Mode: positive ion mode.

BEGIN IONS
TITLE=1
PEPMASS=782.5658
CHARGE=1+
184.0730 100
125.0009 16
472.7280 10
599.4927 8
371.3086 7
780.5394 7
475.0342 6
501.0490 6
723.4941 6 C39H73NaO8P+ (loss of C3H9N)
485.8784 6
301.1230 6
578.0013 6
646.3887 6
719.9698 6
104.1113 6
576.5250 5
687.1630 5
764.7012 5
136.1205 5
627.9473 5
146.9798 5
197.9846 5
END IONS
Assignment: Composition C42H82NNaO8P+; not identified further. Class: Glycerophospholipids. Another ion of the same compound would help confirm this. Estimated probability 0.98. RT 316 s.

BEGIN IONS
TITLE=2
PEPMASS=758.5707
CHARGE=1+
184.0733 100 C5H15NO4P+
758.5658 11 precursor
185.0773 7
124.9978 3
86.0969 2
END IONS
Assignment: [M+H]+ of PC 34:2, C42H80NO8P (rule-based lipid annotation). RT 343 s.

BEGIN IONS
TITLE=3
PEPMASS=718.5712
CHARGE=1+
184.0738 100 C5H15NO4P+
718.5779 46 precursor
577.5232 10 C37H69O4+
185.0797 7
125.0005 4
372.7815 2
716.5614 2
459.2442 2
END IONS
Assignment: [M+H]+ of PC O-32:1, C40H80NO7P (rule-based lipid annotation). RT 367 s.

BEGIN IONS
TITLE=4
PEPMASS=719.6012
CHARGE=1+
184.0736 100 C5H15NO4P+
185.0742 10
577.5134 7
125.0024 4
86.0965 3
195.0051 3
282.2747 3
717.5923 2
85.0692 2
413.2807 2
358.1953 2
END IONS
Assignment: Likely formula C40H83N2O6P ([M+H]+, ion C40H84N2O6P+). Class: Sphingolipids. Estimated probability 0.93. RT 369 s.

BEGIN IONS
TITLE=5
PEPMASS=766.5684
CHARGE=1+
184.0732 100 C5H15NO4P+
185.0756 14
762.5886 11
766.5751 10 precursor
186.0789 8
763.5996 6
478.3297 5 C24H49NO6P+
628.5366 4
627.5336 3
764.6202 3
124.9989 3
166.0577 3
629.5309 2
627.4795 2
END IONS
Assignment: Composition C44H81NO7P+; not identified further. Class: Glycerophospholipids. Estimated probability 1.00. RT 380 s.

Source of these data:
Mass spectrometer: impact
Run type: blank
Method: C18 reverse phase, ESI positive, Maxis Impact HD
Data set: Malawi Legume Study
